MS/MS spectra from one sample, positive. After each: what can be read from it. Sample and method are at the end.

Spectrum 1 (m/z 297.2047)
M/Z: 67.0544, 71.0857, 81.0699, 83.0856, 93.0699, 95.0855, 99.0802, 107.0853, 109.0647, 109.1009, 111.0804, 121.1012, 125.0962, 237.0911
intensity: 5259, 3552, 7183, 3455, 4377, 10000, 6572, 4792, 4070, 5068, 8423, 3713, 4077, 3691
ion: C5H7+, C5H11+, C6H9+, C6H11+, C7H9+, C7H11+, C6H11O+ loss of C11H18O3, C8H11+ loss of C9H18O4, C7H9O+ loss of C10H20O3, C8H13+ loss of C9H16O4, C7H11O+ loss of C10H18O3, -, -, -
Composition C17H29O4+; not identified further. Eluted at 5.2 min.

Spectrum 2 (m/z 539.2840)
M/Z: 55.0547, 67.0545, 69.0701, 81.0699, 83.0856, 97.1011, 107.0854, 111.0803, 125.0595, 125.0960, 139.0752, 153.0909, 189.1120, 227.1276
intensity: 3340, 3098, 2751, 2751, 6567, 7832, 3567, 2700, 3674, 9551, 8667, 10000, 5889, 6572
ion: C4H7+, C5H7+, C5H9+, C6H9+, C6H11+, C7H13+, C8H11+, C7H11O+, C7H9O2+, -, C8H11O2+, C9H13O2+, C9H17O4+, C12H19O4+
Composition C28H43O10+; not identified further. Eluted at 5.2 min.

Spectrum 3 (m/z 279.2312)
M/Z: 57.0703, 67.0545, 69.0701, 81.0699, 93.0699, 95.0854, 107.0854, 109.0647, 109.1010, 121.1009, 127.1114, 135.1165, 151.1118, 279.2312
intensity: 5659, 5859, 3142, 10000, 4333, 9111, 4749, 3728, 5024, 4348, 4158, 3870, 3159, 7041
ion: C4H9+, C5H7+, C5H9+, C6H9+ loss of C12H22O2, C7H9+ loss of C11H22O2, C7H11+ loss of C11H20O2, C8H11+ loss of C10H20O2, C7H9O+ loss of C11H22O, C8H13+ loss of C10H18O2, -, C8H15O+ loss of C10H16O, C10H15+ loss of C8H16O2, C10H15O+ loss of C8H16O, C18H31O2+ precursor
Composition C18H31O2+; not identified further. Eluted at 5.2 min.

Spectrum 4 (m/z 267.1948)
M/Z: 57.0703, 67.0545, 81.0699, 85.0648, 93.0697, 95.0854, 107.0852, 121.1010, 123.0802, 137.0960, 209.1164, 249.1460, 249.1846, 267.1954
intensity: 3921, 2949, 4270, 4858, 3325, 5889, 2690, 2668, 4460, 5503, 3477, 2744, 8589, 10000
ion: C4H9+, C5H7+, C6H9+ loss of C10H18O3, C5H9O+ loss of C11H18O2, C7H9+ loss of C9H18O3, C7H11+ loss of C9H16O3, C8H11+ loss of C8H16O3, -, -, C9H13O+ loss of C7H14O2, -, -, C16H25O2+ loss of H2O, C16H27O3+ precursor
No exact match. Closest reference: FA 18:3;O2 ([M+H-H2O]+ 293.2111), shifted by -26.0157 (-C2H2). Ion formula C16H27O3+. The formula is firmer than the structure. Eluted at 5.2 min.

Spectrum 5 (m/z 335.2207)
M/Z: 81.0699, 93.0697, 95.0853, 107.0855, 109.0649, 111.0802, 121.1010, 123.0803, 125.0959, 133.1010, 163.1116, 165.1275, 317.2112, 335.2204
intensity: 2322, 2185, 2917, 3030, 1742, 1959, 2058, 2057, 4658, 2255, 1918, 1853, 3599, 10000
ion: C6H9+, C7H9+, C7H11+, C8H11+, C7H9O+, C7H11O+, -, -, -, C10H13+, C11H15O+ loss of C9H16O3, C11H17O+ loss of C9H14O3, C20H29O3+ loss of H2O, C20H31O4+ precursor
Composition C20H31O4+; not identified further. Eluted at 5.3 min.

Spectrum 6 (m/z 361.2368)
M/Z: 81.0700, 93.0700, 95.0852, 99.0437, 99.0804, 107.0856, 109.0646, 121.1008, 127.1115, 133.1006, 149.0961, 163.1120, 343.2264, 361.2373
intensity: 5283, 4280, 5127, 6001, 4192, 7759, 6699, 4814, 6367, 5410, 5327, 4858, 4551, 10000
ion: C6H9+, C7H9+, C7H11+, C5H7O2+, C6H11O+, C8H11+, C7H9O+, -, C8H15O+, C10H13+, C10H13O+, C11H15O+ loss of C11H18O3, C22H31O3+ loss of H2O, C22H33O4+ precursor
Composition C22H33O4+; not identified further. Eluted at 5.3 min.

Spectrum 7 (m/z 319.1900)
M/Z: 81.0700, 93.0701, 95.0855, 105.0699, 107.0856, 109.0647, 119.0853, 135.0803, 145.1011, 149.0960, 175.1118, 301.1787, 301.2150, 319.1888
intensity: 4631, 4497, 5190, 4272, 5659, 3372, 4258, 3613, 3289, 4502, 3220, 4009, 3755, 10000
ion: C6H9+, C7H9+, C7H11+, C8H9+, C8H11+, C7H9O+, C9H11+, -, C11H13+ loss of C8H14O4, C10H13O+ loss of C9H14O3, C12H15O+ loss of C7H12O3, C19H25O3+ loss of H2O, -, C19H27O4+ precursor
Ion C19H27O4+, likely [M+H]+ of C19H26O4; structure open. Eluted at 5.3 min.

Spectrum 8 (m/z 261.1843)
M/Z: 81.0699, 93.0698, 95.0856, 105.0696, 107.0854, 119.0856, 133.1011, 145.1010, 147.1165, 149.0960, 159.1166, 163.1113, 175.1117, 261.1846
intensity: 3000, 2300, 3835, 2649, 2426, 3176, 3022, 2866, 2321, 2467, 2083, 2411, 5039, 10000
ion: C6H9+ loss of C11H16O2, C7H9+ loss of C10H16O2, C7H11+ loss of C10H14O2, C8H9+ loss of C9H16O2, C8H11+ loss of C9H14O2, C9H11+ loss of C8H14O2, C10H13+ loss of C7H12O2, C11H13+ loss of C6H12O2, C11H15+ loss of C6H10O2, C10H13O+ loss of C7H12O, C12H15+ loss of C5H10O2, C11H15O+ loss of C6H10O, C12H15O+ loss of C5H10O, C17H25O2+ precursor
Composition C17H25O2+; not identified further. Eluted at 5.3 min.

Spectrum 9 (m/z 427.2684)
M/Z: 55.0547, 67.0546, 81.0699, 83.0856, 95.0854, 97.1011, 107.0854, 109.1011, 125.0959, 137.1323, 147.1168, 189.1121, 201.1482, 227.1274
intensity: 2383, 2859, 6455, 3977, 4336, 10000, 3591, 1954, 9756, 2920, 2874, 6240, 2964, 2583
ion: C4H7+, C5H7+, C6H9+, C6H11+, C7H11+, C7H13+, C8H11+, C8H13+, -, C10H17+, C11H15+, C9H17O4+, C11H21O3+, C12H19O4+
Ion formula probably C23H39O7+. Eluted at 5.3 min.

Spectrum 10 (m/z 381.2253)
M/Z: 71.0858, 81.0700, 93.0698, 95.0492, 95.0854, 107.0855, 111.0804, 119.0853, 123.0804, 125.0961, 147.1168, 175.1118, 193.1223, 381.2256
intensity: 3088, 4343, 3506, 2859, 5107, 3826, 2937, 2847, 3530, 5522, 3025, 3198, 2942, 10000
ion: C5H11+, C6H9+, C7H9+, C6H7O+, C7H11+, C8H11+, C7H11O+, C9H11+, -, -, C11H15+, C12H15O+, C12H17O2+ loss of C9H16O4, C21H33O6+ precursor
Ion formula probably C21H33O6+. Eluted at 5.4 min.

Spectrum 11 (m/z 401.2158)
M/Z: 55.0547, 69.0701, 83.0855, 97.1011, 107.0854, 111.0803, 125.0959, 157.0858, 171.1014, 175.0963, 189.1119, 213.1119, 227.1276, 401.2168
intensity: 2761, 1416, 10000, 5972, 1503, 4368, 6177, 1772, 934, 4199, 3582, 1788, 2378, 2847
ion: C4H7+, C5H9+, C6H11+, C7H13+, C8H11+, C7H11O+, -, C8H13O3+, C9H15O3+, C8H15O4+, C9H17O4+, C11H17O4+ loss of C9H16O4, C12H19O4+ loss of C8H14O4, C20H33O8+ precursor
Ion formula probably C20H33O8+. Eluted at 5.4 min.

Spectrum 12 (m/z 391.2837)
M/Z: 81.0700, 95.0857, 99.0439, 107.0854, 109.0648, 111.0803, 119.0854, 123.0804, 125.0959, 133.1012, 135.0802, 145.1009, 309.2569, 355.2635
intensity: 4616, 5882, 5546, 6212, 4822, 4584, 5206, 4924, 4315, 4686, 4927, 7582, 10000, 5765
ion: C6H9+, C7H11+, C5H7O2+, C8H11+, C7H9O+, C7H11O+, C9H11+, -, -, C10H13+, -, C11H13+, C23H33+ loss of CH6O4, C24H35O2+ loss of 2 H2O
Ion C24H39O4+, likely [M+H]+ of C24H38O4; structure open. Eluted at 5.4 min.
Ranked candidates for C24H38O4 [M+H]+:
12-Ketolithocholic acid, CC(CCC(=O)O)C1CCC2C3CCC4CC(O)CCC4(C)C3CC(=O)C12C 0.22
3beta,6beta-Dihydroxychol-4-en-24-oic Acid, CC(CCC(=O)O)C1CCC2C3CC(O)C4=CC(O)CCC4(C)C3CCC12C 0.06
3beta-Hydroxy-11-oxo-5beta-cholan-24-oic Acid, CC(CCC(=O)O)C1CCC2C3CCC4CC(O)CCC4(C)C3C(=O)CC12C 0.06
CCC=CC(C)=CC(C)CC(O)C1C=CCCC(C)C(=O)CCC(C)C(=O)O1 0.05
3a,7k-chenodeoxy-cholic-acid, CC(CCC(=O)O)C1CCC2C3C(=O)CC4CC(O)CCC4(C)C3CCC12C 0.04
other 0.57

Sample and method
Sample origin: Homo sapiens
Mass spectrometer: Q Exactive
Extract: ethanol-water (9:1)
Treatment: sleep restriction/sleep loss
Time: visit 1
Material: stool
Method: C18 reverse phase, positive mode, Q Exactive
Study: ONR Primary - Stool
